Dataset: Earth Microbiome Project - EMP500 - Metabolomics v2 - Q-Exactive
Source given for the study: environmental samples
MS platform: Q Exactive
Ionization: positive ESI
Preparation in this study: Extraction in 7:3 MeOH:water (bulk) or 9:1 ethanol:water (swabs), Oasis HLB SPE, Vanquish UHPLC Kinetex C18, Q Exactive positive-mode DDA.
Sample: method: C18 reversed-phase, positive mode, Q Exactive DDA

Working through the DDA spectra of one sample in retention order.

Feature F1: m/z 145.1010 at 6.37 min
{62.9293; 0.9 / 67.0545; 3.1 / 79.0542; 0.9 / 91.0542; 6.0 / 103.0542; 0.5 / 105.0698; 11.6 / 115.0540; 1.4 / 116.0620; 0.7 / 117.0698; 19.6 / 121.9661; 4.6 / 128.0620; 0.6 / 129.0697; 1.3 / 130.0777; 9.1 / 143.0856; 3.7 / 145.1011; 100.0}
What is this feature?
The ion is C11H13+.
Peak assignments: m/z 145.1011 C11H13+ precursor; m/z 130.0777 C10H10+•; m/z 129.0697 C10H9+ loss of CH4; m/z 117.0698 C9H9+ loss of C2H4; m/z 115.0540 C9H7+ loss of C2H6; m/z 105.0698 C8H9+ loss of C3H4; m/z 91.0542 C7H7+ loss of C4H6; m/z 79.0542 C6H7+ loss of C5H6; m/z 67.0545 C5H7+ loss of C6H6

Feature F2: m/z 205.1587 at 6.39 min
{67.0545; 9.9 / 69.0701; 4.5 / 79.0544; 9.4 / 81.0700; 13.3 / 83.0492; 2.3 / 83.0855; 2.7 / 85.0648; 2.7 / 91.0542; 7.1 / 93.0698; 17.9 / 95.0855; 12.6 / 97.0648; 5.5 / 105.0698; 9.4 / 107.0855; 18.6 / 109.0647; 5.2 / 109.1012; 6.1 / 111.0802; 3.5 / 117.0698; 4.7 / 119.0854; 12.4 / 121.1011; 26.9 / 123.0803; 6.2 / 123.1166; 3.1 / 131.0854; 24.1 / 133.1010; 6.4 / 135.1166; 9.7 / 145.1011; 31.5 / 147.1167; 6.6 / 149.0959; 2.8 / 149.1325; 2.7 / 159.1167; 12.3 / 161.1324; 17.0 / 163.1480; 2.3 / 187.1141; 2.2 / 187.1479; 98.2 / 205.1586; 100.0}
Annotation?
The ion is C14H21O+.
Peak assignments: m/z 205.1586 C14H21O+ precursor; m/z 187.1479 C14H19+ loss of H2O; m/z 161.1324 C12H17+ loss of C2H4O; m/z 159.1167 C12H15+ loss of C2H6O; m/z 147.1167 C11H15+ loss of C3H6O; m/z 145.1011 C11H13+ loss of C3H8O; m/z 135.1166 C10H15+ loss of C4H6O; m/z 131.0854 C10H11+ loss of C4H10O; m/z 123.0803 C8H11O+ loss of C6H10; m/z 119.0854 C9H11+ loss of C5H10O; m/z 117.0698 C9H9+ loss of C5H12O; m/z 109.1012 C8H13+ loss of C6H8O; m/z 109.0647 C7H9O+ loss of C7H12; m/z 107.0855 C8H11+ loss of C6H10O; m/z 105.0698 C8H9+ loss of C6H12O; m/z 97.0648 C6H9O+ loss of C8H12; m/z 95.0855 C7H11+ loss of C7H10O; m/z 93.0698 C7H9+ loss of C7H12O; m/z 91.0542 C7H7+ loss of C7H14O; m/z 81.0700 C6H9+ loss of C8H12O; m/z 79.0544 C6H7+ loss of C8H14O; m/z 69.0701 C5H9+ loss of C9H12O; m/z 67.0545 C5H7+ loss of C9H14O

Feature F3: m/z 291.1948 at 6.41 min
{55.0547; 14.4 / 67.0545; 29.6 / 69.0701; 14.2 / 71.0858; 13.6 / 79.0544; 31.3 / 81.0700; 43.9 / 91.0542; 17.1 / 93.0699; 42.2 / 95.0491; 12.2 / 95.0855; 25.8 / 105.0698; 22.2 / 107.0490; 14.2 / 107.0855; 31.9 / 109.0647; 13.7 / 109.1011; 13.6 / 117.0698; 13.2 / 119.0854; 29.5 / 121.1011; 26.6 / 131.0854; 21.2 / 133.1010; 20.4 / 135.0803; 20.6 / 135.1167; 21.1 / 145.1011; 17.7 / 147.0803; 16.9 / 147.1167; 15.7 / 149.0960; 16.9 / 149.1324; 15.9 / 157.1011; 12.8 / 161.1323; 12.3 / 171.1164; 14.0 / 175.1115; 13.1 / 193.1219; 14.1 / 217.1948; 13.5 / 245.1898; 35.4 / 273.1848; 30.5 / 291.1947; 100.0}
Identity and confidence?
Level 3: related to FA 18:4, with +O -H2 (+13.9793 Da). Likely C18H26O3, observed as [M+H]+. Most simply CH2 oxidized to a carbonyl, position undetermined. The link is tentative.
Peak assignments: m/z 291.1947 C18H27O3+ precursor; m/z 273.1848 C18H25O2+ loss of H2O; m/z 175.1115 C12H15O+ loss of C6H12O2; m/z 171.1164 C13H15+ loss of C5H12O3; m/z 161.1323 C12H17+ loss of C6H10O3; m/z 157.1011 C12H13+ loss of C6H14O3; m/z 149.1324 C11H17+ loss of C7H10O3; m/z 149.0960 C10H13O+ loss of C8H14O2; m/z 147.1167 C11H15+ loss of C7H12O3; m/z 147.0803 C10H11O+ loss of C8H16O2; m/z 145.1011 C11H13+ loss of C7H14O3; m/z 135.1167 C10H15+ loss of C8H12O3; m/z 135.0803 C9H11O+ loss of C9H16O2; m/z 131.0854 C10H11+ loss of C8H16O3; m/z 119.0854 C9H11+ loss of C9H16O3; m/z 117.0698 C9H9+ loss of C9H18O3; m/z 109.1011 C8H13+ loss of C10H14O3; m/z 109.0647 C7H9O+ loss of C11H18O2; m/z 107.0855 C8H11+ loss of C10H16O3; m/z 107.0490 C7H7O+ loss of C11H20O2; m/z 105.0698 C8H9+ loss of C10H18O3; m/z 95.0855 C7H11+ loss of C11H16O3; m/z 95.0491 C6H7O+ loss of C12H20O2; m/z 93.0699 C7H9+ loss of C11H18O3; m/z 91.0542 C7H7+; m/z 81.0700 C6H9+; m/z 79.0544 C6H7+; m/z 71.0858 C5H11+; m/z 69.0701 C5H9+; m/z 67.0545 C5H7+; m/z 55.0547 C4H7+

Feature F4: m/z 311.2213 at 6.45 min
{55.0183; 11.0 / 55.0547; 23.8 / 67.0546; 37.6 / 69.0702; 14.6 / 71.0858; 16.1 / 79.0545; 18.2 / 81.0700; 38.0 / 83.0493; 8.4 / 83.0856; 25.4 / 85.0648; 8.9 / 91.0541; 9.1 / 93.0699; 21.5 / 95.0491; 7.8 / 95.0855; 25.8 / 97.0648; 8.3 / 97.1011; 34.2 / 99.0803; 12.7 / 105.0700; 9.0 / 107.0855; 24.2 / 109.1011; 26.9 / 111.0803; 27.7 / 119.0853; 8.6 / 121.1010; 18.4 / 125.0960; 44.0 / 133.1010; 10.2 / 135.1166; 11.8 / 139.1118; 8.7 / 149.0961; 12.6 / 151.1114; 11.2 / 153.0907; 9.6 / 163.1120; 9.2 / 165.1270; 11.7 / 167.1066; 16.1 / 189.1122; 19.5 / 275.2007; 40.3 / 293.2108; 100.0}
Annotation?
The ion is C18H31O4+.
Peak assignments: m/z 293.2108 C18H29O3+ loss of H2O; m/z 275.2007 C18H27O2+ loss of 2 H2O; m/z 189.1122 C9H17O4+ loss of C9H14; m/z 167.1066 C10H15O2+ loss of C8H16O2; m/z 165.1270 C11H17O+ loss of C7H14O3; m/z 163.1120 C11H15O+ loss of C7H16O3; m/z 153.0907 C9H13O2+ loss of C9H18O2; m/z 151.1114 C10H15O+ loss of C8H16O3; m/z 149.0961 C10H13O+ loss of C8H18O3; m/z 139.1118 C9H15O+ loss of C9H16O3; m/z 135.1166 C10H15+ loss of C8H16O4; m/z 125.0960 C8H13O+ loss of C10H18O3; m/z 119.0853 C9H11+ loss of C9H20O4; m/z 111.0803 C7H11O+; m/z 109.1011 C8H13+; m/z 107.0855 C8H11+; m/z 105.0700 C8H9+; m/z 99.0803 C6H11O+; m/z 97.1011 C7H13+; m/z 97.0648 C6H9O+; m/z 95.0855 C7H11+; m/z 95.0491 C6H7O+; m/z 93.0699 C7H9+; m/z 91.0541 C7H7+; m/z 85.0648 C5H9O+; m/z 83.0856 C6H11+; m/z 83.0493 C5H7O+; m/z 81.0700 C6H9+; m/z 79.0545 C6H7+; m/z 71.0858 C5H11+; m/z 69.0702 C5H9+; m/z 67.0546 C5H7+; m/z 55.0547 C4H7+; m/z 55.0183 C3H3O+

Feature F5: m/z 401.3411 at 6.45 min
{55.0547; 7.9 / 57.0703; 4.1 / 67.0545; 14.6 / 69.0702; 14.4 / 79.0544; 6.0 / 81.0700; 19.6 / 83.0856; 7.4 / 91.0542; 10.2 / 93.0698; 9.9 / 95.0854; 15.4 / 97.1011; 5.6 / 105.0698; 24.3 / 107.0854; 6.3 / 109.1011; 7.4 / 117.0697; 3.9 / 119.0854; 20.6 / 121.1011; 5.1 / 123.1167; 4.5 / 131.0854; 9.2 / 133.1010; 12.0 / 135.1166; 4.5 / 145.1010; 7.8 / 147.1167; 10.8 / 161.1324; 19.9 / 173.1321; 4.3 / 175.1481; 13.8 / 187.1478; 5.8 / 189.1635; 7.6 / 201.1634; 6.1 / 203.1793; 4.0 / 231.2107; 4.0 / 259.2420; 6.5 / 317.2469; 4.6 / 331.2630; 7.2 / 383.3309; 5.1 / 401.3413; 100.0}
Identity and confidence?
The ion is C27H45O2+.
Peak assignments: m/z 401.3413 C27H45O2+ precursor; m/z 383.3309 C27H43O+ loss of H2O; m/z 331.2630 C22H35O2+ loss of C5H10; m/z 317.2469 C21H33O2+ loss of C6H12; m/z 259.2420 C19H31+ loss of C8H14O2; m/z 231.2107 C17H27+ loss of C10H18O2; m/z 203.1793 C15H23+ loss of C12H22O2; m/z 201.1634 C15H21+; m/z 189.1635 C14H21+; m/z 187.1478 C14H19+; m/z 175.1481 C13H19+; m/z 173.1321 C13H17+; m/z 161.1324 C12H17+; m/z 147.1167 C11H15+; m/z 145.1010 C11H13+; m/z 135.1166 C10H15+; m/z 131.0854 C10H11+; m/z 123.1167 C9H15+; m/z 119.0854 C9H11+; m/z 117.0697 C9H9+; m/z 109.1011 C8H13+; m/z 107.0854 C8H11+; m/z 105.0698 C8H9+; m/z 97.1011 C7H13+; m/z 95.0854 C7H11+; m/z 93.0698 C7H9+; m/z 91.0542 C7H7+; m/z 83.0856 C6H11+; m/z 81.0700 C6H9+; m/z 79.0544 C6H7+; m/z 69.0702 C5H9+; m/z 67.0545 C5H7+; m/z 57.0703 C4H9+; m/z 55.0547 C4H7+

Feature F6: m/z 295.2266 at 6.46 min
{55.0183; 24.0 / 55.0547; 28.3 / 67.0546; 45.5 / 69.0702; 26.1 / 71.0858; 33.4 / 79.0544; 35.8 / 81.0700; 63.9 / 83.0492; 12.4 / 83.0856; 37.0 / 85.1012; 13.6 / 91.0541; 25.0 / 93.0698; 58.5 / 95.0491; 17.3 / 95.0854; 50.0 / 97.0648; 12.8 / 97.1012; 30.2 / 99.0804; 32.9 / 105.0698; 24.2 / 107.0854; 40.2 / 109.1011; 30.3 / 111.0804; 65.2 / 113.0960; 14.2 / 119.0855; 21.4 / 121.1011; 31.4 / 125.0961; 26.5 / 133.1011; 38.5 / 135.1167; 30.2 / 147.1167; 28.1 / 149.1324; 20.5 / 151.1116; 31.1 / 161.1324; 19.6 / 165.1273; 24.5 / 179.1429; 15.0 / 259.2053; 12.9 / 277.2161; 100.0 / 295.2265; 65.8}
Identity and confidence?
The ion is C18H31O3+.
Peak assignments: m/z 295.2265 C18H31O3+ precursor; m/z 277.2161 C18H29O2+ loss of H2O; m/z 259.2053 C18H27O+ loss of 2 H2O; m/z 179.1429 C12H19O+ loss of C6H12O2; m/z 165.1273 C11H17O+ loss of C7H14O2; m/z 161.1324 C12H17+ loss of C6H14O3; m/z 151.1116 C10H15O+ loss of C8H16O2; m/z 149.1324 C11H17+ loss of C7H14O3; m/z 147.1167 C11H15+ loss of C7H16O3; m/z 135.1167 C10H15+ loss of C8H16O3; m/z 125.0961 C8H13O+ loss of C10H18O2; m/z 119.0855 C9H11+ loss of C9H20O3; m/z 113.0960 C7H13O+ loss of C11H18O2; m/z 111.0804 C7H11O+ loss of C11H20O2; m/z 109.1011 C8H13+ loss of C10H18O3; m/z 107.0854 C8H11+ loss of C10H20O3; m/z 105.0698 C8H9+ loss of C10H22O3; m/z 99.0804 C6H11O+ loss of C12H20O2; m/z 97.1012 C7H13+ loss of C11H18O3; m/z 97.0648 C6H9O+ loss of C12H22O2; m/z 95.0854 C7H11+; m/z 95.0491 C6H7O+; m/z 93.0698 C7H9+; m/z 91.0541 C7H7+; m/z 85.1012 C6H13+; m/z 83.0856 C6H11+; m/z 83.0492 C5H7O+; m/z 81.0700 C6H9+; m/z 79.0544 C6H7+; m/z 71.0858 C5H11+; m/z 69.0702 C5H9+; m/z 67.0546 C5H7+; m/z 55.0547 C4H7+; m/z 55.0183 C3H3O+

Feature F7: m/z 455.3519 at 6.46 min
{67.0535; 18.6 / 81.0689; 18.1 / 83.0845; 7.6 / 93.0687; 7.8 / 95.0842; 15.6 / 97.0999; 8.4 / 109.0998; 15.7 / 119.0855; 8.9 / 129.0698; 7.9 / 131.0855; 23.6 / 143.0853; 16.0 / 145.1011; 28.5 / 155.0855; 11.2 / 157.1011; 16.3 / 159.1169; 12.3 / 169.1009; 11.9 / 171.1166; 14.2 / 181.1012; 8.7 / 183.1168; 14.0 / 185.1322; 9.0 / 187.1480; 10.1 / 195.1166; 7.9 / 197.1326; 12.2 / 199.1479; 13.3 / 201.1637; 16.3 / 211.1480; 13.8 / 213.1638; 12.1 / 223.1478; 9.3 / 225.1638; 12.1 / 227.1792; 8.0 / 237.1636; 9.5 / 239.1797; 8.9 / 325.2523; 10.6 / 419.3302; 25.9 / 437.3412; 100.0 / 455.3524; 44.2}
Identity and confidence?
The ion is C30H47O3+.
Peak assignments: m/z 455.3524 C30H47O3+ precursor; m/z 437.3412 C30H45O2+ loss of H2O; m/z 419.3302 C30H43O+ loss of 2 H2O; m/z 325.2523 C23H33O+ loss of C7H14O2; m/z 239.1797 C18H23+; m/z 237.1636 C18H21+; m/z 227.1792 C17H23+; m/z 225.1638 C17H21+; m/z 223.1478 C17H19+; m/z 213.1638 C16H21+; m/z 211.1480 C16H19+; m/z 201.1637 C15H21+; m/z 199.1479 C15H19+; m/z 197.1326 C15H17+; m/z 195.1166 C15H15+; m/z 187.1480 C14H19+; m/z 185.1322 C14H17+; m/z 183.1168 C14H15+; m/z 181.1012 C14H13+; m/z 171.1166 C13H15+; m/z 169.1009 C13H13+; m/z 159.1169 C12H15+; m/z 157.1011 C12H13+; m/z 155.0855 C12H11+; m/z 145.1011 C11H13+; m/z 143.0853 C11H11+; m/z 131.0855 C10H11+; m/z 129.0698 C10H9+; m/z 119.0855 C9H11+; m/z 83.0845 C6H11+; m/z 81.0689 C6H9+; m/z 67.0535 C5H7+

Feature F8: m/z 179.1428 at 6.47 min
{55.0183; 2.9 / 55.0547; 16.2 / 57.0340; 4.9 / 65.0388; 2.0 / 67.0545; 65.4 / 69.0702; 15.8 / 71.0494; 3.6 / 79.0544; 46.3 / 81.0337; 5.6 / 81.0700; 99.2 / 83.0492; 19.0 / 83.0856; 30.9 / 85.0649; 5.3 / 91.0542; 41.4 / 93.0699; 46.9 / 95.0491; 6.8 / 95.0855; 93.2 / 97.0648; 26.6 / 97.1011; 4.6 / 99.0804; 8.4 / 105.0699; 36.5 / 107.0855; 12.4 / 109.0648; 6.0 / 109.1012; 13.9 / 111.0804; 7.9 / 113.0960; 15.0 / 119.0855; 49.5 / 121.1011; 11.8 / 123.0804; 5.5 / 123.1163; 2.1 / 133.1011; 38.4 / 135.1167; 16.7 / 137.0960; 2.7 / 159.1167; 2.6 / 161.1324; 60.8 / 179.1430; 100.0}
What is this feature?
The ion is C12H19O+.
Peak assignments: m/z 179.1430 C12H19O+ precursor; m/z 161.1324 C12H17+ loss of H2O; m/z 135.1167 C10H15+ loss of C2H4O; m/z 123.0804 C8H11O+ loss of C4H8; m/z 119.0855 C9H11+ loss of C3H8O; m/z 113.0960 C7H13O+ loss of C5H6; m/z 111.0804 C7H11O+ loss of C5H8; m/z 109.1012 C8H13+ loss of C4H6O; m/z 109.0648 C7H9O+ loss of C5H10; m/z 107.0855 C8H11+ loss of C4H8O; m/z 105.0699 C8H9+ loss of C4H10O; m/z 99.0804 C6H11O+ loss of C6H8; m/z 97.1011 C7H13+ loss of C5H6O; m/z 97.0648 C6H9O+ loss of C6H10; m/z 95.0855 C7H11+ loss of C5H8O; m/z 95.0491 C6H7O+ loss of C6H12; m/z 93.0699 C7H9+ loss of C5H10O; m/z 91.0542 C7H7+ loss of C5H12O; m/z 85.0649 C5H9O+ loss of C7H10; m/z 83.0856 C6H11+ loss of C6H8O; m/z 83.0492 C5H7O+ loss of C7H12; m/z 81.0700 C6H9+ loss of C6H10O; m/z 81.0337 C5H5O+ loss of C7H14; m/z 79.0544 C6H7+ loss of C6H12O; m/z 69.0702 C5H9+ loss of C7H10O; m/z 67.0545 C5H7+ loss of C7H12O; m/z 57.0340 C3H5O+ loss of C9H14; m/z 55.0547 C4H7+ loss of C8H12O

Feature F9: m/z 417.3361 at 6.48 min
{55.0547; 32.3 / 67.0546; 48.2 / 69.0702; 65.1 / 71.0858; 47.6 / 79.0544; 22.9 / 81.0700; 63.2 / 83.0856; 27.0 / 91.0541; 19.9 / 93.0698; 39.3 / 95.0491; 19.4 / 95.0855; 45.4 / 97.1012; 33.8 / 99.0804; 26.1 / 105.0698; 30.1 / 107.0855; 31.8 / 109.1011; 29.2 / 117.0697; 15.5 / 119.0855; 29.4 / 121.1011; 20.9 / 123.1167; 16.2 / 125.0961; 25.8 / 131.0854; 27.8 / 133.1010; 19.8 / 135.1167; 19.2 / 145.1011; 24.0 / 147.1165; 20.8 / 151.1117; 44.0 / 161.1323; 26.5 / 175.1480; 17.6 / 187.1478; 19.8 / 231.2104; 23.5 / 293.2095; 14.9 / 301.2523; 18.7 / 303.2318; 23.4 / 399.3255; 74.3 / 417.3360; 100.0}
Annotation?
The ion is C27H45O3+.
Peak assignments: m/z 417.3360 C27H45O3+ precursor; m/z 399.3255 C27H43O2+ loss of H2O; m/z 303.2318 C20H31O2+ loss of C7H14O; m/z 301.2523 C21H33O+ loss of C6H12O2; m/z 231.2104 C17H27+ loss of C10H18O3; m/z 187.1478 C14H19+; m/z 175.1480 C13H19+; m/z 161.1323 C12H17+; m/z 151.1117 C10H15O+; m/z 147.1165 C11H15+; m/z 145.1011 C11H13+; m/z 135.1167 C10H15+; m/z 131.0854 C10H11+; m/z 125.0961 C8H13O+; m/z 123.1167 C9H15+; m/z 119.0855 C9H11+; m/z 117.0697 C9H9+; m/z 109.1011 C8H13+; m/z 107.0855 C8H11+; m/z 105.0698 C8H9+; m/z 99.0804 C6H11O+; m/z 97.1012 C7H13+; m/z 95.0855 C7H11+; m/z 95.0491 C6H7O+; m/z 93.0698 C7H9+; m/z 91.0541 C7H7+; m/z 83.0856 C6H11+; m/z 81.0700 C6H9+; m/z 79.0544 C6H7+; m/z 71.0858 C5H11+; m/z 69.0702 C5H9+; m/z 67.0546 C5H7+; m/z 55.0547 C4H7+

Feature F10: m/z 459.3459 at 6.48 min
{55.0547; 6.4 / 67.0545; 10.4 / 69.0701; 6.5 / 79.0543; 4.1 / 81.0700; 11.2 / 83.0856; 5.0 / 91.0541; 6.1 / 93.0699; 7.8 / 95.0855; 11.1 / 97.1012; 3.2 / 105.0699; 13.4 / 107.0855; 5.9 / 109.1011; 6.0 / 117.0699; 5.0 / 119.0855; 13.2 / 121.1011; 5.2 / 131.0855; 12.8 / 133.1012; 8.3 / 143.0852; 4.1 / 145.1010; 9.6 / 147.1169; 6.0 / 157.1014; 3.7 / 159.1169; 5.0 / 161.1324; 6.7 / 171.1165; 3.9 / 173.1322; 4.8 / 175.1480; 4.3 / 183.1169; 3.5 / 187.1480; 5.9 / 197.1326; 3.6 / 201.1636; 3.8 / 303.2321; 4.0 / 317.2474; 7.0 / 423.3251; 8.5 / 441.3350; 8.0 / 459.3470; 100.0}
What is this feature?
The ion is C29H47O4+.
Peak assignments: m/z 459.3470 C29H47O4+ precursor; m/z 441.3350 C29H45O3+ loss of H2O; m/z 423.3251 C29H43O2+ loss of 2 H2O; m/z 317.2474 C21H33O2+ loss of C8H14O2; m/z 303.2321 C20H31O2+ loss of C9H16O2; m/z 201.1636 C15H21+; m/z 197.1326 C15H17+; m/z 187.1480 C14H19+; m/z 183.1169 C14H15+; m/z 175.1480 C13H19+; m/z 173.1322 C13H17+; m/z 171.1165 C13H15+; m/z 161.1324 C12H17+; m/z 159.1169 C12H15+; m/z 157.1014 C12H13+; m/z 147.1169 C11H15+; m/z 145.1010 C11H13+; m/z 143.0852 C11H11+; m/z 131.0855 C10H11+; m/z 119.0855 C9H11+; m/z 117.0699 C9H9+; m/z 109.1011 C8H13+; m/z 107.0855 C8H11+; m/z 105.0699 C8H9+; m/z 97.1012 C7H13+; m/z 95.0855 C7H11+; m/z 93.0699 C7H9+; m/z 91.0541 C7H7+; m/z 83.0856 C6H11+; m/z 81.0700 C6H9+; m/z 79.0543 C6H7+; m/z 69.0701 C5H9+; m/z 67.0545 C5H7+; m/z 55.0547 C4H7+

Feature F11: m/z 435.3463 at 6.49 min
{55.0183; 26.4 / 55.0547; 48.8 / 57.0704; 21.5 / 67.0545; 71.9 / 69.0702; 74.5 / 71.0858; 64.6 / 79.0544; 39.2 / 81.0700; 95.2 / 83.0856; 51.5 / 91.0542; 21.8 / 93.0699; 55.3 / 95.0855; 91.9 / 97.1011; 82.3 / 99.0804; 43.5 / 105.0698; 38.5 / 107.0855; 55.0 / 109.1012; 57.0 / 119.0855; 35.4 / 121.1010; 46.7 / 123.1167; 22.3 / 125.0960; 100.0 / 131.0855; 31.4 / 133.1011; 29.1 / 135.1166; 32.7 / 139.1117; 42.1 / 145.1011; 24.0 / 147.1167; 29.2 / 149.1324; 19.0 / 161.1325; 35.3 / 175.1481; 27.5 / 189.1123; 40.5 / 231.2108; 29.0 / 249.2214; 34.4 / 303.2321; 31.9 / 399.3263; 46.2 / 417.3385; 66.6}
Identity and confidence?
The ion is C27H47O4+.
Peak assignments: m/z 399.3263 C27H43O2+ loss of 2 H2O; m/z 303.2321 C20H31O2+ loss of C7H16O2; m/z 249.2214 C17H29O+ loss of C10H18O3; m/z 231.2108 C17H27+; m/z 189.1123 C9H17O4+; m/z 175.1481 C13H19+; m/z 161.1325 C12H17+; m/z 149.1324 C11H17+; m/z 147.1167 C11H15+; m/z 145.1011 C11H13+; m/z 139.1117 C9H15O+; m/z 135.1166 C10H15+; m/z 131.0855 C10H11+; m/z 125.0960 C8H13O+; m/z 123.1167 C9H15+; m/z 119.0855 C9H11+; m/z 109.1012 C8H13+; m/z 107.0855 C8H11+; m/z 105.0698 C8H9+; m/z 99.0804 C6H11O+; m/z 97.1011 C7H13+; m/z 95.0855 C7H11+; m/z 93.0699 C7H9+; m/z 91.0542 C7H7+; m/z 83.0856 C6H11+; m/z 81.0700 C6H9+; m/z 79.0544 C6H7+; m/z 71.0858 C5H11+; m/z 69.0702 C5H9+; m/z 67.0545 C5H7+; m/z 57.0704 C4H9+; m/z 55.0547 C4H7+; m/z 55.0183 C3H3O+

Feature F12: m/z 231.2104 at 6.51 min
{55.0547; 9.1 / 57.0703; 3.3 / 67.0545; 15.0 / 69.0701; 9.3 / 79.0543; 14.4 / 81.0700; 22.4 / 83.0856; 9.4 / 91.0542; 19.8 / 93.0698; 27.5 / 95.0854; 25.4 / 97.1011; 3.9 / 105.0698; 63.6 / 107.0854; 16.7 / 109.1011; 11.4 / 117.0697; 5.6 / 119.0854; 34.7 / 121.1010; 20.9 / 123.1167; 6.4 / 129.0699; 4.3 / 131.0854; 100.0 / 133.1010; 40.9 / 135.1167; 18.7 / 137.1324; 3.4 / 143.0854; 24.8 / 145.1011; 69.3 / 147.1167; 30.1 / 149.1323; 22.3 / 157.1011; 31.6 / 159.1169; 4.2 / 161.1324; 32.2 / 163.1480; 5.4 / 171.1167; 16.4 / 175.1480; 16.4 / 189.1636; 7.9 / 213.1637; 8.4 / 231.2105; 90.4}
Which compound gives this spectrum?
The ion is C17H27+.
Peak assignments: m/z 231.2105 C17H27+ precursor; m/z 189.1636 C14H21+ loss of C3H6; m/z 175.1480 C13H19+ loss of C4H8; m/z 163.1480 C12H19+ loss of C5H8; m/z 161.1324 C12H17+ loss of C5H10; m/z 159.1169 C12H15+ loss of C5H12; m/z 149.1323 C11H17+ loss of C6H10; m/z 147.1167 C11H15+ loss of C6H12; m/z 145.1011 C11H13+ loss of C6H14; m/z 135.1167 C10H15+ loss of C7H12; m/z 131.0854 C10H11+ loss of C7H16; m/z 123.1167 C9H15+ loss of C8H12; m/z 119.0854 C9H11+ loss of C8H16; m/z 117.0697 C9H9+ loss of C8H18; m/z 109.1011 C8H13+ loss of C9H14; m/z 107.0854 C8H11+ loss of C9H16; m/z 105.0698 C8H9+ loss of C9H18; m/z 95.0854 C7H11+ loss of C10H16; m/z 93.0698 C7H9+ loss of C10H18; m/z 91.0542 C7H7+ loss of C10H20; m/z 83.0856 C6H11+ loss of C11H16; m/z 81.0700 C6H9+ loss of C11H18; m/z 79.0543 C6H7+ loss of C11H20; m/z 69.0701 C5H9+ loss of C12H18; m/z 67.0545 C5H7+ loss of C12H20; m/z 55.0547 C4H7+ loss of C13H20

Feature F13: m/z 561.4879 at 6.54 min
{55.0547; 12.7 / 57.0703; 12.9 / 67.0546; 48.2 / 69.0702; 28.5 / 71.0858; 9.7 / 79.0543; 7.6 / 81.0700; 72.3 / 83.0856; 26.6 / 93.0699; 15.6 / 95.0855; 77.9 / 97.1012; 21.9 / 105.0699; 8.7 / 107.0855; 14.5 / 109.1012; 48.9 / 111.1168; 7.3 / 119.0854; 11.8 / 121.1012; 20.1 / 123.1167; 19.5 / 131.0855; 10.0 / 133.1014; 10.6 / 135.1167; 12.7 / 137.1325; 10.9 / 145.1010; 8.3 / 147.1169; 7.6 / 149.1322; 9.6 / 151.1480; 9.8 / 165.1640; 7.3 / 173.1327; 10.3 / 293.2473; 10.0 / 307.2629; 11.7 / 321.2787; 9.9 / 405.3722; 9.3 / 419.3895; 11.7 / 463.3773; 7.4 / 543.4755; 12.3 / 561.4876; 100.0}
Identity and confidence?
The ion is C36H65O4+.
Peak assignments: m/z 561.4876 C36H65O4+ precursor; m/z 543.4755 C36H63O3+ loss of H2O; m/z 463.3773 C29H51O4+ loss of C7H14; m/z 419.3895 C28H51O2+ loss of C8H14O2; m/z 405.3722 C27H49O2+ loss of C9H16O2; m/z 321.2787 C21H37O2+; m/z 307.2629 C20H35O2+; m/z 293.2473 C19H33O2+; m/z 173.1327 C13H17+; m/z 165.1640 C12H21+; m/z 151.1480 C11H19+; m/z 149.1322 C11H17+; m/z 147.1169 C11H15+; m/z 145.1010 C11H13+; m/z 137.1325 C10H17+; m/z 135.1167 C10H15+; m/z 131.0855 C10H11+; m/z 123.1167 C9H15+; m/z 119.0854 C9H11+; m/z 111.1168 C8H15+; m/z 109.1012 C8H13+; m/z 107.0855 C8H11+; m/z 105.0699 C8H9+; m/z 97.1012 C7H13+; m/z 95.0855 C7H11+; m/z 93.0699 C7H9+; m/z 83.0856 C6H11+; m/z 81.0700 C6H9+; m/z 79.0543 C6H7+; m/z 71.0858 C5H11+; m/z 69.0702 C5H9+; m/z 67.0546 C5H7+; m/z 57.0703 C4H9+; m/z 55.0547 C4H7+

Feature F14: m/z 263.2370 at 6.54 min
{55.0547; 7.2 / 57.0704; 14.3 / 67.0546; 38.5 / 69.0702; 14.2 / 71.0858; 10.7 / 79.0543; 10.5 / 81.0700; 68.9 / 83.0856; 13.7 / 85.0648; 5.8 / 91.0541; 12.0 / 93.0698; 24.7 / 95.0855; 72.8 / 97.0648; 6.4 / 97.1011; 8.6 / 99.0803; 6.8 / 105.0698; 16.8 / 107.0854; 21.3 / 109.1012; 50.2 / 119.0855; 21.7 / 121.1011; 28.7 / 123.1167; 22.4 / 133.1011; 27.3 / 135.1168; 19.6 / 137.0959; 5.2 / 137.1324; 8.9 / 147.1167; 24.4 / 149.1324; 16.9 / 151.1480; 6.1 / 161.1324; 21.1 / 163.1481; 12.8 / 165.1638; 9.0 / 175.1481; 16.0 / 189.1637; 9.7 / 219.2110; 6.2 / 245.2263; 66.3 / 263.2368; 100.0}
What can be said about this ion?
The ion is C18H31O+. Likely class: Fatty Acyls.
Peak assignments: m/z 263.2368 C18H31O+ precursor; m/z 245.2263 C18H29+ loss of H2O; m/z 219.2110 C16H27+ loss of C2H4O; m/z 189.1637 C14H21+ loss of C4H10O; m/z 175.1481 C13H19+ loss of C5H12O; m/z 165.1638 C12H21+ loss of C6H10O; m/z 163.1481 C12H19+ loss of C6H12O; m/z 161.1324 C12H17+ loss of C6H14O; m/z 151.1480 C11H19+ loss of C7H12O; m/z 149.1324 C11H17+ loss of C7H14O; m/z 147.1167 C11H15+ loss of C7H16O; m/z 137.1324 C10H17+ loss of C8H14O; m/z 137.0959 C9H13O+ loss of C9H18; m/z 135.1168 C10H15+ loss of C8H16O; m/z 123.1167 C9H15+ loss of C9H16O; m/z 119.0855 C9H11+ loss of C9H20O; m/z 109.1012 C8H13+ loss of C10H18O; m/z 107.0854 C8H11+ loss of C10H20O; m/z 105.0698 C8H9+ loss of C10H22O; m/z 99.0803 C6H11O+ loss of C12H20; m/z 97.1011 C7H13+ loss of C11H18O; m/z 97.0648 C6H9O+ loss of C12H22; m/z 95.0855 C7H11+ loss of C11H20O; m/z 93.0698 C7H9+ loss of C11H22O; m/z 91.0541 C7H7+ loss of C11H24O; m/z 85.0648 C5H9O+ loss of C13H22; m/z 83.0856 C6H11+ loss of C12H20O; m/z 81.0700 C6H9+ loss of C12H22O; m/z 79.0543 C6H7+ loss of C12H24O; m/z 71.0858 C5H11+ loss of C13H20O; m/z 69.0702 C5H9+ loss of C13H22O; m/z 67.0546 C5H7+ loss of C13H24O; m/z 57.0704 C4H9+; m/z 55.0547 C4H7+

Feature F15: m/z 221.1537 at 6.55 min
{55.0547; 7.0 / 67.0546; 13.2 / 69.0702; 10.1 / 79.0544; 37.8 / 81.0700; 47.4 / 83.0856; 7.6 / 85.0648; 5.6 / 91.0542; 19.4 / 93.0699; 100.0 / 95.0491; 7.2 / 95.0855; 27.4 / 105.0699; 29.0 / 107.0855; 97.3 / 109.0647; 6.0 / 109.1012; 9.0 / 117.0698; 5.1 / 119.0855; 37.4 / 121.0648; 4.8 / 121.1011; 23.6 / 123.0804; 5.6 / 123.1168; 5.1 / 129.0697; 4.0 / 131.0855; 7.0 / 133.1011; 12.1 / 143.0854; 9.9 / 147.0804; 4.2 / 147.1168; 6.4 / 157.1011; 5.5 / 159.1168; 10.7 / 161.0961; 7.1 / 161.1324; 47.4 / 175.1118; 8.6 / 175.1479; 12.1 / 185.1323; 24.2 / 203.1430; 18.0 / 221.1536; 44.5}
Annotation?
The ion is C14H21O2+.
Peak assignments: m/z 221.1536 C14H21O2+ precursor; m/z 203.1430 C14H19O+ loss of H2O; m/z 185.1323 C14H17+ loss of 2 H2O; m/z 175.1479 C13H19+ loss of CH2O2; m/z 175.1118 C12H15O+ loss of C2H6O; m/z 161.1324 C12H17+ loss of C2H4O2; m/z 161.0961 C11H13O+ loss of C3H8O; m/z 159.1168 C12H15+ loss of C2H6O2; m/z 157.1011 C12H13+ loss of C2H8O2; m/z 147.1168 C11H15+ loss of C3H6O2; m/z 147.0804 C10H11O+ loss of C4H10O; m/z 143.0854 C11H11+ loss of C3H10O2; m/z 131.0855 C10H11+ loss of C4H10O2; m/z 123.1168 C9H15+ loss of C5H6O2; m/z 123.0804 C8H11O+ loss of C6H10O; m/z 121.0648 C8H9O+ loss of C6H12O; m/z 119.0855 C9H11+ loss of C5H10O2; m/z 117.0698 C9H9+ loss of C5H12O2; m/z 109.1012 C8H13+ loss of C6H8O2; m/z 109.0647 C7H9O+ loss of C7H12O; m/z 107.0855 C8H11+ loss of C6H10O2; m/z 105.0699 C8H9+ loss of C6H12O2; m/z 95.0855 C7H11+ loss of C7H10O2; m/z 95.0491 C6H7O+ loss of C8H14O; m/z 93.0699 C7H9+ loss of C7H12O2; m/z 91.0542 C7H7+ loss of C7H14O2; m/z 85.0648 C5H9O+ loss of C9H12O; m/z 83.0856 C6H11+ loss of C8H10O2; m/z 81.0700 C6H9+ loss of C8H12O2; m/z 79.0544 C6H7+ loss of C8H14O2; m/z 69.0702 C5H9+ loss of C9H12O2; m/z 67.0546 C5H7+ loss of C9H14O2; m/z 55.0547 C4H7+ loss of C10H14O2

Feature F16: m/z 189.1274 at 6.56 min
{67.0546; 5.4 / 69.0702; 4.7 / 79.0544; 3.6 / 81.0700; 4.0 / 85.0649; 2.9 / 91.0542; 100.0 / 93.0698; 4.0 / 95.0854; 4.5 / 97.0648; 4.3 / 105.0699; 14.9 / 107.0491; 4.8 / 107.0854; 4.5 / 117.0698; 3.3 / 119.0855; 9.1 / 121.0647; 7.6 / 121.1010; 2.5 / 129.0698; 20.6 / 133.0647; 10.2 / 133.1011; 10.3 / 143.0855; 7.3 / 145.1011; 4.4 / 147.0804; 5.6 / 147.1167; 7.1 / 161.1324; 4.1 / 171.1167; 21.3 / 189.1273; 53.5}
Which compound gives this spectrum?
The ion is C13H17O+.
Peak assignments: m/z 189.1273 C13H17O+ precursor; m/z 171.1167 C13H15+ loss of H2O; m/z 161.1324 C12H17+ loss of CO; m/z 147.1167 C11H15+ loss of C2H2O; m/z 147.0804 C10H11O+ loss of C3H6; m/z 145.1011 C11H13+ loss of C2H4O; m/z 143.0855 C11H11+ loss of C2H6O; m/z 133.0647 C9H9O+ loss of C4H8; m/z 129.0698 C10H9+ loss of C3H8O; m/z 121.0647 C8H9O+ loss of C5H8; m/z 119.0855 C9H11+ loss of C4H6O; m/z 107.0854 C8H11+ loss of C5H6O; m/z 107.0491 C7H7O+ loss of C6H10; m/z 105.0699 C8H9+ loss of C5H8O; m/z 97.0648 C6H9O+ loss of C7H8; m/z 95.0854 C7H11+ loss of C6H6O; m/z 91.0542 C7H7+ loss of C6H10O; m/z 69.0702 C5H9+ loss of C8H8O; m/z 67.0546 C5H7+ loss of C8H10O

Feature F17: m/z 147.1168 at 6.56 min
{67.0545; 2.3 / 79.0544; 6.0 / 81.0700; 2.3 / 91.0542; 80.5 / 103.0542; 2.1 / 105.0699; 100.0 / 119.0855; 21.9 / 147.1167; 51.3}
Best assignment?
The ion is C11H15+.
Peak assignments: m/z 147.1167 C11H15+ precursor; m/z 119.0855 C9H11+ loss of C2H4; m/z 105.0699 C8H9+ loss of C3H6; m/z 91.0542 C7H7+ loss of C4H8; m/z 79.0544 C6H7+ loss of C5H8

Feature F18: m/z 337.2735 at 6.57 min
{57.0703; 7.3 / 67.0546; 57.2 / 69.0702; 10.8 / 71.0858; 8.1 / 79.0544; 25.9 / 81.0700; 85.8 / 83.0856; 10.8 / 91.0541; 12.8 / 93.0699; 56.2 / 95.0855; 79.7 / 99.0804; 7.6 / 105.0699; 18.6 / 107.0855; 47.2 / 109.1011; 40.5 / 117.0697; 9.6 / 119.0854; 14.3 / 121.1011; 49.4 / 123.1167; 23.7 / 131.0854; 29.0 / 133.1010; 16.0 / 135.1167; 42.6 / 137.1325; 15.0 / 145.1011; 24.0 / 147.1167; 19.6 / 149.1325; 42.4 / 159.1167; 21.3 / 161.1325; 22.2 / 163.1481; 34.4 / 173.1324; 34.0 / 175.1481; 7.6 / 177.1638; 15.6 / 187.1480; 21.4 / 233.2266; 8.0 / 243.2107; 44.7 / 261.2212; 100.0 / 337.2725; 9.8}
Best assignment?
The ion is C21H37O3+.
Peak assignments: m/z 337.2725 C21H37O3+ precursor; m/z 261.2212 C18H29O+ loss of C3H8O2; m/z 243.2107 C18H27+ loss of C3H10O3; m/z 233.2266 C17H29+ loss of C4H8O3; m/z 177.1638 C13H21+ loss of C8H16O3; m/z 175.1481 C13H19+ loss of C8H18O3; m/z 173.1324 C13H17+ loss of C8H20O3; m/z 163.1481 C12H19+ loss of C9H18O3; m/z 161.1325 C12H17+ loss of C9H20O3; m/z 159.1167 C12H15+ loss of C9H22O3; m/z 149.1325 C11H17+ loss of C10H20O3; m/z 147.1167 C11H15+ loss of C10H22O3; m/z 145.1011 C11H13+ loss of C10H24O3; m/z 137.1325 C10H17+; m/z 135.1167 C10H15+; m/z 131.0854 C10H11+; m/z 123.1167 C9H15+; m/z 119.0854 C9H11+; m/z 117.0697 C9H9+; m/z 109.1011 C8H13+; m/z 107.0855 C8H11+; m/z 105.0699 C8H9+; m/z 99.0804 C6H11O+; m/z 95.0855 C7H11+; m/z 93.0699 C7H9+; m/z 91.0541 C7H7+; m/z 83.0856 C6H11+; m/z 81.0700 C6H9+; m/z 79.0544 C6H7+; m/z 71.0858 C5H11+; m/z 69.0702 C5H9+; m/z 67.0546 C5H7+; m/z 57.0703 C4H9+
